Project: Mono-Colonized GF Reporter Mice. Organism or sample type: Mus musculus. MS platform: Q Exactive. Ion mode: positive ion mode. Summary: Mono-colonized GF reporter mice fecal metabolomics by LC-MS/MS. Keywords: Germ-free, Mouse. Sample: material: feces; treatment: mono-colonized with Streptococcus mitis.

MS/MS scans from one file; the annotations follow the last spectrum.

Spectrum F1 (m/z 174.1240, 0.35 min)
Peak: 174.124 / 100.0 C7H16N3O2+ (precursor); Peak: 72.081 / 65.8 C4H10N+; Peak: 129.102 / 51.4 C6H13N2O+ loss of CH3NO; Peak: 118.086 / 41.8 C5H12NO2+ loss of C2H4N2; Peak: 70.065 / 28.2 C4H8N+; Peak: 60.056 / 22.2; Peak: 116.071 / 20.7 C5H10NO2+ loss of C2H6N2; Peak: 87.044 / 20.6 C4H7O2+ loss of C3H9N3; Peak: 86.097 / 16.7 C5H12N+ loss of C2H4N2O2; Peak: 71.061 / 13.5; Peak: 104.071 / 11.0 C4H10NO2+ loss of C3H6N2; Peak: 130.098 / 8.5 C5H12N3O+ loss of C2H4O; Peak: 57.045 / 8.3; Peak: 158.092 / 7.3 C6H12N3O2+ loss of CH4; Peak: 151.937 / 6.0; Peak: 86.060 / 4.5 C4H8NO+ loss of C3H8N2O; Peak: 143.082 / 3.3; Peak: 132.102 / 3.3; Peak: 112.087 / 3.0 C5H10N3+ loss of C2H6O2; Peak: 88.087 / 2.8; Peak: 133.927 / 2.6; Peak: 158.060 / 2.6; Peak: 114.055 / 2.5 C5H8NO2+ loss of C2H8N2
Spectrum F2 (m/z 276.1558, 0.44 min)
Peak: 143.118 / 100.0 C7H15N2O+; Peak: 86.097 / 50.5 C5H12N+; Peak: 84.081 / 27.0 C5H10N+; Peak: 129.102 / 22.1 C6H13N2O+; Peak: 72.081 / 16.7 C4H10N+; Peak: 132.066 / 16.2 C5H10NO3+; Peak: 70.065 / 14.7 C4H8N+; Peak: 171.113 / 14.5 C8H15N2O2+; Peak: 84.045 / 13.0 C4H6NO+; Peak: 74.060 / 12.9 C3H8NO+; Peak: 110.071 / 12.6 C5H8N3+; Peak: 173.129 / 12.6 C8H17N2O2+; Peak: 116.071 / 10.1 C5H10NO2+; Peak: 86.060 / 10.0 C4H8NO+; Peak: 132.102 / 9.8 C6H14NO2+; Peak: 258.145 / 9.8 C11H20N3O4+ loss of H2O; Peak: 230.103 / 9.0 C10H16NO5+ loss of CH6N2; Peak: 156.077 / 8.7 C6H10N3O2+; Peak: 232.118 / 8.6 C10H18NO5+ loss of CH4N2; Peak: 130.050 / 8.1 C5H8NO3+; Peak: 130.087 / 8.1 C6H12NO2+; Peak: 85.029 / 8.0 C4H5O2+; Peak: 131.082 / 7.7 C5H11N2O2+; Peak: 144.121 / 6.9; Peak: 241.083 / 6.6; Peak: 232.083 / 6.4; Peak: 159.076 / 6.3 C6H11N2O3+; Peak: 114.066 / 6.0 C4H8N3O+
Spectrum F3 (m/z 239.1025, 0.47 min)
Peak: 136.076 / 100.0 C8H10NO+; Peak: 182.082 / 63.5 C9H12NO3+ loss of C2H3NO; Peak: 165.055 / 54.0 C9H9O3+ loss of C2H6N2O; Peak: 89.060 / 49.9 C4H9O2+; Peak: 84.081 / 49.0 C5H10N+; Peak: 193.098 / 47.3 C10H13N2O2+ loss of CH2O2; Peak: 239.101 / 27.4 C11H15N2O4+ (precursor); Peak: 70.065 / 24.5 C4H8N+; Peak: 133.086 / 22.1; Peak: 223.144 / 19.1; Peak: 181.050 / 15.5 C9H9O4+ loss of C2H6N2; Peak: 192.088 / 13.8; Peak: 215.912 / 10.1; Peak: 91.890 / 9.7; Peak: 109.065 / 9.7 C7H9O+; Peak: 86.096 / 9.4 C5H12N+; Peak: 130.087 / 8.1 C6H12NO2+; Peak: 195.123 / 8.1; Peak: 205.098 / 7.9; Peak: 223.108 / 7.8; Peak: 73.029 / 7.7 C3H5O2+; Peak: 222.112 / 6.9; Peak: 222.075 / 6.9; Peak: 123.044 / 6.9 C7H7O2+; Peak: 166.058 / 6.9; Peak: 135.080 / 6.8 C9H11O+; Peak: 133.102 / 6.8 C10H13+; Peak: 87.044 / 6.8 C4H7O2+
Spectrum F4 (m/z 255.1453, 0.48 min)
Peak: 255.145 / 100.0 C11H19N4O3+ (precursor); Peak: 150.103 / 39.2 C8H12N3+; Peak: 84.081 / 28.8 C5H10N+; Peak: 195.113 / 28.1 C10H15N2O2+ loss of CH4N2O; Peak: 120.081 / 26.4 C8H10N+; Peak: 197.129 / 21.3 C10H17N2O2+ loss of CH2N2O; Peak: 70.065 / 19.4 C4H8N+; Peak: 237.134 / 16.2 C11H17N4O2+ loss of H2O; Peak: 213.135 / 14.5 C9H17N4O2+ loss of C2H2O; Peak: 110.071 / 14.4 C5H8N3+; Peak: 238.071 / 14.3; Peak: 239.103 / 14.1; Peak: 89.060 / 14.0; Peak: 126.055 / 13.1 C6H8NO2+; Peak: 152.118 / 12.2 C8H14N3+; Peak: 153.089 / 11.6; Peak: 239.149 / 11.1; Peak: 195.124 / 10.5 C9H15N4O+ loss of C2H4O2; Peak: 72.081 / 10.1 C4H10N+; Peak: 203.082 / 9.8; Peak: 168.113 / 9.3 C8H14N3O+ loss of C3H5NO2; Peak: 86.097 / 9.2 C5H12N+; Peak: 125.021 / 9.2 C4H3N3O2+•; Peak: 130.087 / 9.1 C6H12NO2+; Peak: 238.119 / 8.7 C11H16N3O3+ loss of NH3; Peak: 156.077 / 8.0 C6H10N3O2+ loss of C5H9NO; Peak: 91.889 / 7.4; Peak: 116.071 / 7.2 C5H10NO2+
Spectrum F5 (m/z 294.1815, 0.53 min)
Peak: 120.081 / 100.0 C8H10N+; Peak: 294.181 / 48.5 C15H24N3O3+ (precursor); Peak: 84.081 / 40.6 C5H10N+; Peak: 130.087 / 20.4 C6H12NO2+; Peak: 148.061 / 10.1; Peak: 126.092 / 9.9 C7H12NO+; Peak: 123.092 / 7.4 C7H11N2+; Peak: 121.084 / 6.0; Peak: 86.097 / 5.5 C5H12N+; Peak: 85.065 / 4.4 C5H9O+; Peak: 130.050 / 4.0 C5H8NO3+; Peak: 72.081 / 4.0; Peak: 172.097 / 3.3; Peak: 60.045 / 3.1; Peak: 70.065 / 3.0
Spectrum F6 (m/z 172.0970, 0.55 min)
Peak: 100.112 / 100.0 C6H14N+ loss of C2O3; Peak: 112.076 / 97.9 C6H10NO+ loss of C2H4O2; Peak: 149.941 / 62.6; Peak: 148.977 / 51.2; Peak: 130.967 / 39.0; Peak: 86.097 / 28.0 C5H12N+ loss of C3H2O3; Peak: 131.930 / 27.2; Peak: 142.147 / 24.3; Peak: 172.097 / 23.3 C8H14NO3+ (precursor); Peak: 90.903 / 18.7; Peak: 128.144 / 17.1; Peak: 154.086 / 15.8 C8H12NO2+ loss of H2O; Peak: 130.087 / 14.3 C6H12NO2+ loss of C2H2O; Peak: 71.049 / 13.2 C4H7O+; Peak: 72.081 / 13.1 C4H10N+; Peak: 149.962 / 12.4; Peak: 89.940 / 12.0; Peak: 107.951 / 11.4; Peak: 113.060 / 11.1 C6H9O2+ loss of C2H5NO; Peak: 84.081 / 10.5 C5H10N+ loss of C3H4O3; Peak: 150.014 / 9.8; Peak: 89.071 / 9.6; Peak: 60.045 / 8.4 C2H6NO+; Peak: 101.115 / 8.0; Peak: 125.961 / 8.0; Peak: 128.951 / 7.9; Peak: 122.020 / 7.8; Peak: 90.948 / 7.5
Spectrum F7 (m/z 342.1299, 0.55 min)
Peak: 116.071 / 100.0 C5H10NO2+; Peak: 70.065 / 23.6 C4H8N+; Peak: 181.061 / 10.1 C8H9N2O3+; Peak: 117.074 / 5.2; Peak: 88.039 / 3.8; Peak: 84.045 / 3.6; Peak: 227.066 / 3.4; Peak: 199.072 / 3.3
Spectrum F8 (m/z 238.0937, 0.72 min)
Peak: 192.088 / 100.0 C8H10N5O+ loss of CH2O2; Peak: 89.060 / 20.0 C4H9O2+; Peak: 238.094 / 19.2 C9H12N5O3+ (precursor); Peak: 133.086 / 9.9; Peak: 193.092 / 6.3; Peak: 146.097 / 6.3; Peak: 193.073 / 5.9 C8H9N4O2+ loss of CH3NO; Peak: 72.081 / 5.8; Peak: 83.049 / 4.4 C5H7O+; Peak: 84.081 / 4.0 C5H10N+; Peak: 107.086 / 3.7; Peak: 161.932 / 3.6; Peak: 193.872 / 3.5; Peak: 173.902 / 3.5; Peak: 112.018 / 3.1
Spectrum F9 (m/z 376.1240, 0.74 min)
Peak: 165.055 / 100.0 C9H9O3+; Peak: 183.066 / 55.0 C9H11O4+; Peak: 201.124 / 25.2; Peak: 86.096 / 14.0; Peak: 166.058 / 12.4; Peak: 148.061 / 10.2; Peak: 137.060 / 9.7 C8H9O2+; Peak: 184.069 / 6.1; Peak: 229.119 / 4.8; Peak: 141.019 / 4.2 C6H5O4+; Peak: 72.081 / 3.8
Spectrum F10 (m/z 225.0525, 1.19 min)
Peak: 151.039 / 100.0 C8H7O3+ loss of C4H3Na; Peak: 90.977 / 46.9; Peak: 155.975 / 16.0; Peak: 93.070 / 14.1; Peak: 112.112 / 12.7; Peak: 165.055 / 12.4 C9H9O3+ loss of C3HNa; Peak: 100.112 / 12.1; Peak: 141.959 / 10.5; Peak: 86.097 / 9.5; Peak: 113.964 / 8.8; Peak: 152.042 / 8.6; Peak: 139.076 / 8.5; Peak: 184.970 / 8.2; Peak: 135.117 / 7.7; Peak: 95.049 / 7.4 C6H7O+; Peak: 200.973 / 7.3; Peak: 202.818 / 6.3; Peak: 84.081 / 6.1; Peak: 181.173 / 6.0; Peak: 65.889 / 5.9; Peak: 66.992 / 5.4
Spectrum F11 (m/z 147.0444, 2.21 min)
Peak: 147.044 / 100.0 C9H7O2+ (precursor); Peak: 119.049 / 99.6 C8H7O+ loss of CO; Peak: 91.054 / 32.7 C7H7+ loss of C2O2; Peak: 130.009 / 11.2; Peak: 123.965 / 10.0; Peak: 120.053 / 7.9; Peak: 97.008 / 7.6; Peak: 101.116 / 5.2; Peak: 84.081 / 4.8; Peak: 120.024 / 4.6; Peak: 102.092 / 4.4; Peak: 130.967 / 4.2; Peak: 78.997 / 3.9; Peak: 100.076 / 3.7; Peak: 84.045 / 3.6; Peak: 100.112 / 3.3; Peak: 88.953 / 3.3; Peak: 107.951 / 3.0
Spectrum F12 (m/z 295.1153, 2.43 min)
Peak: 295.115 / 100.0 C13H20NaO6+ (precursor); Peak: 207.100 / 12.2 C10H16NaO3+ loss of C3H4O3; Peak: 249.110 / 2.7 C12H18NaO4+ loss of CH2O2; Peak: 111.005 / 2.6 C3H4NaO3+; Peak: 97.065 / 2.2 C6H9O+; Peak: 223.094 / 1.7 C10H16NaO4+ loss of C3H4O2; Peak: 208.103 / 1.6; Peak: 59.050 / 1.5 C3H7O+; Peak: 101.060 / 1.5 C5H9O2+; Peak: 104.053 / 1.4; Peak: 146.060 / 1.4; Peak: 123.081 / 1.4 C8H11O+; Peak: 177.055 / 1.1 C10H9O3+; Peak: 90.977 / 1.1; Peak: 125.021 / 0.9 C4H6NaO3+; Peak: 113.060 / 0.9 C6H9O2+; Peak: 99.044 / 0.9 C5H7O2+; Peak: 120.081 / 0.8; Peak: 181.059 / 0.8; Peak: 80.948 / 0.8; Peak: 86.096 / 0.8; Peak: 81.070 / 0.8 C6H9+; Peak: 158.060 / 0.7; Peak: 88.039 / 0.7; Peak: 84.081 / 0.7; Peak: 136.076 / 0.7; Peak: 95.049 / 0.7 C6H7O+; Peak: 57.034 / 0.7 C3H5O+

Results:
F1 (174.1240): Level 3: related to the [M+H]+ ion of Gly-Val, CC(C)C(NC(=O)CN)C(=O)O, with +HN -O (-0.9840 Da). Formula C7H15N3O2, [M+H]+. Treat the relationship as a lead only.
F2 (276.1558): Likely formula C11H21N3O5 ([M+H]+, ion C11H22N3O5+).
Candidates for C11H21N3O5 [M+H]+, with the chance of each: Gly-Leu-Ser, CC(C)CC(NC(=O)CN)C(=O)NC(CO)C(=O)O, p=0.15; none of these, p=0.85
F3 (239.1025): Composition C11H15N2O4+; not identified further. Class: Carboxylic acids and derivatives.
F4 (255.1453): Likely formula C11H18N4O3 ([M+H]+, ion C11H19N4O3+).
Candidates for C11H18N4O3 [M+H]+, with the chance of each: CC(=O)NC(CCCNc1ncc(C)[nH]1)C(=O)O (in silico), p=0.11; none of these, p=0.89
F5 (294.1815): Ion formula probably C15H24N3O3+.
F6 (172.0970): Composition C8H14NO3+; not identified further.
F7 (342.1299): Likely formula C14H19N3O7 ([M+H]+, ion C14H20N3O7+).
Candidates, with the chance of each: O=C(O)CC(NC(=O)C1CCC(=O)N1)C(=O)N1CCCC1C(=O)O as [M+H]+ (in silico), p=0.21; Glu-Asp-Pro, NC(CCC(=O)O)C(=O)NC(CC(=O)O)C(=O)N1CCCC1C(=O)O as [M+H-H2O]+, p=0.03; none of these, p=0.76
F8 (238.0937): Ion formula probably C9H12N5O3+.
Candidates for C9H11N5O3 [M+H]+, with the chance of each: Sepiapterin, CC(O)C(=O)C1=Nc2c([nH]c(N)nc2=O)NC1, p=0.32; none of these, p=0.68
F9 (376.1240): Likely formula C15H18O10 ([M+NH4]+, ion C15H22NO10+). Class: Organooxygen compounds.
F10 (225.0525): Composition C12H10NaO3+; not identified further. Another ion of the same compound would help confirm this.
F11 (147.0444): Composition C9H7O2+; not identified further.
F12 (295.1153): Likely formula C13H20O6 ([M+Na]+, ion C13H20NaO6+).
